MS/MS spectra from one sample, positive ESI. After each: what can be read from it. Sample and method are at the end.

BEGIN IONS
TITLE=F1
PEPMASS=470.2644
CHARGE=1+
470.264 100 C26H36N3O5+ (precursor)
453.237 22 C26H33N2O5+
438.236 2
436.209 4
425.243 18 C25H33N2O4+
421.212 8 C25H29N2O4+
408.216 77 C25H30NO4+
404.184 3
393.216 5 C24H29N2O3+
380.222 4 C24H30NO3+
376.190 6 C24H26NO3+
368.171 1
348.195 3
347.114 5
334.181 3
317.149 24 C17H21N2O4+
307.193 1
285.123 25 C16H17N2O3+
272.164 2
257.128 23 C15H17N2O2+
243.112 3
183.138 1
END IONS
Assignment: The ion is C26H36N3O5+. Elutes at 7.8 min.

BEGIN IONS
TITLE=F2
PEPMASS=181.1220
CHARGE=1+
181.121 20 C11H17O2+ (precursor)
163.111 21 C11H15O+
163.075 4
153.980 4
153.090 4
145.101 6 C11H13+
139.075 5 C8H11O2+
135.116 20 C10H15+
135.080 8 C9H11O+
125.059 9 C7H9O2+
123.080 7 C8H11O+
121.101 100 C9H13+
121.065 5 C8H9O+
107.085 16 C8H11+
105.070 6 C8H9+
97.064 4 C6H9O+
95.085 4 C7H11+
93.069 17 C7H9+
83.049 4 C5H7O+
81.070 6 C6H9+
79.054 6 C6H7+
57.070 4
END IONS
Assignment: The ion is C11H17O2+. Elutes at 7.7 min.

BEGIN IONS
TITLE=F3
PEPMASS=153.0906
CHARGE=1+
153.090 43 C9H13O2+ (precursor)
135.080 43 C9H11O+
125.096 100 C8H13O+
117.069 10 C9H9+
111.080 48 C7H11O+
109.064 11 C7H9O+
107.085 93 C8H11+
107.049 3
97.101 16 C7H13+
97.064 3
93.069 35 C7H9+
91.054 8 C7H7+
83.085 7 C6H11+
83.049 4 C5H7O+
81.070 28 C6H9+
79.054 86 C6H7+
69.070 7 C5H9+
67.054 17 C5H7+
57.034 5 C3H5O+
56.965 8
55.054 23 C4H7+
55.018 13 C3H3O+
END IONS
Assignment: The ion is C9H13O2+. Elutes at 7.7 min.

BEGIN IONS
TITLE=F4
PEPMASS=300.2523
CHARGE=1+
300.253 7 C17H34NO3+ (precursor)
186.148 94 C10H20NO2+
154.122 28 C9H16NO+
137.095 2
136.111 1
119.085 1
114.127 100 C7H16N+
109.101 6 C8H13+
100.112 17 C6H14N+
99.080 1
97.101 2
95.085 1
69.070 2
67.054 1
56.049 3
55.054 2
END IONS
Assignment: Tentative composition C17H34NO3+. Elutes at 8.0 min.

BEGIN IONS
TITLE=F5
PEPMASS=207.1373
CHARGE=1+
207.136 30 C13H19O2+ (precursor)
189.126 16 C13H17O+
189.090 17
165.127 19 C11H17O+
161.095 29 C11H13O+
149.095 12 C10H13O+
147.116 20 C11H15+
143.085 12 C11H11+
133.101 22 C10H13+
119.085 18 C9H11+
111.080 11 C7H11O+
109.064 12 C7H9O+
109.028 100 C6H5O2+
107.085 18 C8H11+
107.049 29 C7H7O+
105.069 16 C8H9+
95.085 12 C7H11+
95.049 15 C6H7O+
93.069 13 C7H9+
91.054 17 C7H7+
69.070 26 C5H9+
67.054 15 C5H7+
END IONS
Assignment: The ion is C13H19O2+. Elutes at 8.0 min.

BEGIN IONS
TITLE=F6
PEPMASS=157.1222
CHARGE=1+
157.122 5 C9H17O2+ (precursor)
151.960 7
144.966 15
133.974 6
133.950 6
126.955 10
125.096 39 C8H13O+
115.964 10
107.085 12 C8H11+
97.101 100 C7H13+
97.065 5 C6H9O+
88.952 4
83.085 55 C6H11+
83.049 4 C5H7O+
81.070 9 C6H9+
79.054 7 C6H7+
69.070 15 C5H9+
69.034 9 C4H5O+
67.054 7 C5H7+
55.054 60 C4H7+
55.018 5 C3H3O+
53.939 14
END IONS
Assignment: C9H17O2+; most likely C9H16O2 as [M+H]+. No structure assigned. Elutes at 7.8 min.

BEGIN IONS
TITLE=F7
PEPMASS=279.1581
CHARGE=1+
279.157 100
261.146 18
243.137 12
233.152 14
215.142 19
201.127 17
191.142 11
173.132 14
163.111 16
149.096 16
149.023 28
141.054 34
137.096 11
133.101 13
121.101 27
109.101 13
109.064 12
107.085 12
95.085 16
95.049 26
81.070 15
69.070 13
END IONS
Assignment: Not annotated. Elutes at 7.6 min.

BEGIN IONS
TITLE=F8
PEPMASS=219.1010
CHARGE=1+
219.101 64 C13H15O3+ (precursor)
213.951 4
201.127 5
201.090 75 C13H13O2+
191.105 4 C12H15O2+
183.080 8 C13H11O+
177.090 5 C11H13O2+
175.111 73 C12H15O+
173.132 5
173.096 22 C12H13O+
161.095 6 C11H13O+
159.116 6
159.080 7 C11H11O+
157.101 100 C12H13+
145.101 12 C11H13+
142.077 27 C11H10+•
135.080 5 C9H11O+
133.101 6 C10H13+
131.085 13 C10H11+
119.085 9 C9H11+
105.070 6 C8H9+
95.085 5 C7H11+
END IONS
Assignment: The ion is C13H15O3+. Elutes at 7.6 min.

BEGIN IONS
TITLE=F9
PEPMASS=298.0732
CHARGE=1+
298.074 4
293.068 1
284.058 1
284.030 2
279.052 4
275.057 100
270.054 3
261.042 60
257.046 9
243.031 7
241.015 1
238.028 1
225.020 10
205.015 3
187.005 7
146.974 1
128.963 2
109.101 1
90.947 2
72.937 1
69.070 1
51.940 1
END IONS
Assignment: Unassigned. Elutes at 7.8 min.

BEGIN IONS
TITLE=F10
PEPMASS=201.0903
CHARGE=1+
201.090 100 C13H13O2+ (precursor)
190.987 5
183.079 33 C13H11O+
177.955 8
173.984 6
173.132 4
173.095 53 C12H13O+
159.116 6
158.072 6 C11H10O+•
157.101 5 C12H13+
157.064 16 C11H9O+
155.974 13
155.085 13 C12H11+
145.101 11 C11H13+
142.077 7 C11H10+•
131.085 16 C10H11+
130.077 7 C10H10+•
129.069 9 C10H9+
123.080 4
105.069 5 C8H9+
95.085 5
81.069 4 C6H9+
END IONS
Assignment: The ion is C13H13O2+. Elutes at 7.6 min.

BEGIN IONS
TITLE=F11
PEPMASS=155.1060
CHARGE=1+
155.106 9 C9H15O2+ (precursor)
137.095 10 C9H13O+
131.973 9
127.111 12 C8H15O+
119.085 11 C9H11+
113.963 11
109.101 45 C8H13+
99.080 27 C6H11O+
99.043 7 C5H7O2+
95.085 100 C7H11+
95.049 8 C6H7O+
93.069 17 C7H9+
91.054 9 C7H7+
85.028 38 C4H5O2+
81.069 10 C6H9+
81.033 7 C5H5O+
71.085 49 C5H11+
71.049 26 C4H7O+
69.070 8 C5H9+
69.033 9 C4H5O+
67.054 47 C5H7+
55.054 24 C4H7+
END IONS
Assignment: The ion is C9H15O2+. Elutes at 7.6 min.

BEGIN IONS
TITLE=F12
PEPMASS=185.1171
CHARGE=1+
135.080 8 C9H11O+
132.967 2
125.096 48 C8H13O+
121.101 2 C9H13+
117.980 6
116.972 3
111.080 4 C7H11O+
109.101 3 C8H13+
107.085 33 C8H11+
97.101 100 C7H13+
93.070 12 C7H9+
91.054 3 C7H7+
84.960 2
83.085 51 C6H11+
83.049 4 C5H7O+
81.070 19 C6H9+
79.054 22 C6H7+
69.070 14 C5H9+
69.033 8 C4H5O+
67.054 17 C5H7+
55.054 75 C4H7+
55.018 7 C3H3O+
END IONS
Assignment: Level 3: related to the [M+H-H2O]+ ion of Azelaic acid, O=C(O)CCCCCCCC(=O)O, with +CH2 (+14.0157 Da). (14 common, 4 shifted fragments) Ion formula C10H17O3+. Likely change: one more CH2 (methylated form or homolog). Treat the relationship as a lead only. Elutes at 7.8 min.

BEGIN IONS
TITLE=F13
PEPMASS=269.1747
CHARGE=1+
269.175 23 C15H25O4+ (precursor)
251.164 80 C15H23O3+
233.153 100 C15H21O2+
215.143 54 C15H19O+
209.153 21 C13H21O2+
197.132 51 C15H17+
193.122 23 C12H17O2+
191.143 21 C13H19O+
175.111 28 C12H15O+
173.132 41 C13H17+
139.075 32 C8H11O2+
133.101 33 C10H13+
129.054 46 C6H9O3+
127.075 28 C7H11O2+
123.117 45 C9H15+
111.080 27 C7H11O+
107.085 100 C8H11+
105.070 39 C8H9+
101.060 92 C5H9O2+
95.085 41 C7H11+
81.070 34 C6H9+
55.054 22 C4H7+
END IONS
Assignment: The ion is C15H25O4+. Elutes at 7.8 min.

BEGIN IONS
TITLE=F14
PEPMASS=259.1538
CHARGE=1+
245.138 100 C12H21O5+
227.127 33 C12H19O4+
191.106 19 C12H15O2+
185.117 13 C10H17O3+
181.122 21 C11H17O2+
173.096 7 C12H13O+
163.111 40 C11H15O+
149.096 8 C10H13O+
145.101 16 C11H13+
139.112 30 C9H15O+
135.117 21 C10H15+
121.101 57 C9H13+
119.085 8 C9H11+
111.117 9 C8H15+
111.044 9 C6H7O2+
107.085 7 C8H11+
107.049 7 C7H7O+
95.085 7 C7H11+
93.070 11 C7H9+
81.070 12 C6H9+
79.054 10 C6H7+
67.054 7 C5H7+
END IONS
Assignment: C13H23O5+; most likely C13H22O5 as [M+H]+. No structure assigned. Elutes at 7.8 min.

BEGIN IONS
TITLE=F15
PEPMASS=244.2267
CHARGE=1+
244.227 37 C14H30NO2+ (precursor)
226.215 100 C14H28NO+
226.181 18
220.905 2
180.174 4 C12H22N+
163.147 3
125.096 2
121.100 2
118.086 2
114.091 1
107.085 2
100.075 13 C5H10NO+
97.101 2
95.085 3
86.060 10 C4H8NO+
83.085 2
81.069 3
74.060 2
71.085 2
69.070 2
57.070 3
55.054 2
END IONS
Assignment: C14H30NO2+; most likely C14H29NO2 as [M+H]+. No structure assigned. Elutes at 8.0 min.

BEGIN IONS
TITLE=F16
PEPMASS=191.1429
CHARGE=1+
191.142 64 C13H19O+ (precursor)
173.132 40 C13H17+
173.096 35
163.111 22 C11H15O+
163.075 25
149.132 33 C11H17+
149.096 12 C10H13O+
147.116 25 C11H15+
145.101 26 C11H13+
135.080 34 C9H11O+
133.101 33 C10H13+
131.085 19 C10H11+
121.101 41 C9H13+
107.085 20 C8H11+
107.049 100 C7H7O+
105.963 13
105.070 16 C8H9+
97.064 23 C6H9O+
95.085 17 C7H11+
93.070 15 C7H9+
91.054 9 C7H7+
69.070 9 C5H9+
END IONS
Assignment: The ion is C13H19O+. Elutes at 7.5 min.

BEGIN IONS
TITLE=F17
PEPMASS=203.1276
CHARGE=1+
203.127 23 C10H19O4+ (precursor)
175.111 11
157.123 7
153.091 8 C9H13O2+
135.080 15 C9H11O+
125.096 100 C8H13O+
119.085 7 C9H11+
107.085 22 C8H11+
97.101 95 C7H13+
93.070 18 C7H9+
83.085 31 C6H11+
83.049 5 C5H7O+
79.054 10 C6H7+
69.033 8 C4H5O+
60.917 5
55.054 27 C4H7+
50.911 6
END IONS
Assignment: The ion is C10H19O4+. Elutes at 7.8 min.

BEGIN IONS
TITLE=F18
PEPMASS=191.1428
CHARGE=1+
191.142 48 C13H19O+ (precursor)
173.132 24 C13H17+
149.132 7 C11H17+
149.096 5 C10H13O+
147.116 8 C11H15+
145.101 3
135.116 3
135.080 100 C9H11O+
133.101 9 C10H13+
131.085 6 C10H11+
121.101 8 C9H13+
119.085 3
109.101 3
109.065 4
107.085 14 C8H11+
105.070 3
97.065 4
95.085 7 C7H11+
95.049 7 C6H7O+
93.070 3
81.070 3
69.070 3
END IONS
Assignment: The ion is C13H19O+. Elutes at 7.6 min.

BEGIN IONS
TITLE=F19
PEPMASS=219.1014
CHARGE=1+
219.101 36 C13H15O3+ (precursor)
201.090 99 C13H13O2+
183.080 9 C13H11O+
175.111 72 C12H15O+
173.096 20 C12H13O+
160.088 2
159.080 3
158.071 1
157.101 100 C12H13+
155.085 2
147.116 2
145.101 6 C11H13+
142.077 27 C11H10+•
141.070 2
133.101 2
131.085 6 C10H11+
129.069 3
119.085 3
105.069 1
69.033 2
END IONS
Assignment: C13H15O3+; most likely C13H14O3 as [M+H]+. No structure assigned. Elutes at 7.5 min.

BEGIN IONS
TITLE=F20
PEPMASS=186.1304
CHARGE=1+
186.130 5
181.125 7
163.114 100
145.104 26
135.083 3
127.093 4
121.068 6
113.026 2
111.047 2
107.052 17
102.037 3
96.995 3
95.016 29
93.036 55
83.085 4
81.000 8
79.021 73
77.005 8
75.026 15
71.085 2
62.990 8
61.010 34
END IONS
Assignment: Unassigned. Elutes at 7.6 min.

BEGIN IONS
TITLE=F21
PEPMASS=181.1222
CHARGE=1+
181.122 84 C11H17O2+ (precursor)
163.111 54 C11H15O+
153.980 8
145.101 21 C11H13+
139.112 9 C9H15O+
135.117 30 C10H15+
135.080 10 C9H11O+
125.060 20 C7H9O2+
123.080 25 C8H11O+
121.101 100 C9H13+
121.065 11 C8H9O+
119.085 11 C9H11+
111.080 14 C7H11O+
107.085 25 C8H11+
97.065 10 C6H9O+
95.085 17 C7H11+
93.070 41 C7H9+
83.049 19 C5H7O+
81.070 20 C6H9+
79.054 22 C6H7+
69.070 7 C5H9+
67.054 10 C5H7+
END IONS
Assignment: The ion is C11H17O2+. Elutes at 7.8 min.

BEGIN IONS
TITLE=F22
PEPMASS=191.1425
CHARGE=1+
191.142 60 C13H19O+ (precursor)
173.132 24 C13H17+
173.095 24
163.111 60 C11H15O+
149.096 17 C10H13O+
147.116 13 C11H15+
145.101 35 C11H13+
135.116 14 C10H15+
135.080 100 C9H11O+
133.100 14 C10H13+
131.085 27 C10H11+
121.101 27 C9H13+
119.085 12 C9H11+
117.054 19
107.085 28 C8H11+
105.962 18
105.069 12 C8H9+
95.049 12 C6H7O+
93.069 14 C7H9+
91.054 10 C7H7+
81.069 11 C6H9+
59.049 15 C3H7O+
END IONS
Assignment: The ion is C13H19O+. Elutes at 7.7 min.

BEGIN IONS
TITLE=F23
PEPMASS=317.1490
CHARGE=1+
299.138 23 C17H19N2O3+
289.154 38 C16H21N2O3+
285.123 11 C16H17N2O3+
271.143 30 C16H19N2O2+
257.128 100 C15H17N2O2+
257.095 3
255.149 7 C16H19N2O+
229.133 74 C14H17N2O+
221.116 4 C13H17O3+
212.106 3
203.106 7 C13H15O2+
175.111 4
167.106 5 C10H15O2+
161.096 3
152.070 6 C8H10NO2+
134.060 3
133.101 4
107.085 2
105.070 2
99.044 18 C5H7O2+
93.069 3
85.064 3
END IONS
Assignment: The ion is C17H21N2O4+. Likely class: Tetrapyrroles and derivatives. Elutes at 7.7 min.

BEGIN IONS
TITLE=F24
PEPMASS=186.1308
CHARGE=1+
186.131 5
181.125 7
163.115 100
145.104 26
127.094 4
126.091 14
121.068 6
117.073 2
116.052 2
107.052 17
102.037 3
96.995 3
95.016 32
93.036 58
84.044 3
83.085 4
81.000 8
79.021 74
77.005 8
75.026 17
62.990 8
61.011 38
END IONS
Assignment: Unassigned. Elutes at 7.5 min.

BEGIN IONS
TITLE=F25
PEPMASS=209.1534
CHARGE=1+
209.150 27
191.142 100 C13H19O+
173.132 41 C13H17+
163.148 29 C12H19+
151.111 20 C10H15O+
149.132 24 C11H17+
149.096 44 C10H13O+
147.116 12 C11H15+
139.111 15 C9H15O+
135.116 31 C10H15+
135.080 41 C9H11O+
133.101 36 C10H13+
121.101 36 C9H13+
111.080 11 C7H11O+
109.101 23 C8H13+
107.085 39 C8H11+
97.064 12 C6H9O+
95.085 30 C7H11+
93.069 13 C7H9+
81.070 11 C6H9+
71.049 26 C4H7O+
69.070 13 C5H9+
END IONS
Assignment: The ion is C13H21O2+. Elutes at 7.7 min.

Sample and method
Source given for the study: environmental samples
Material: algae extract
Extract: PPL solid-phase extraction
Method: laboratory 16
Study: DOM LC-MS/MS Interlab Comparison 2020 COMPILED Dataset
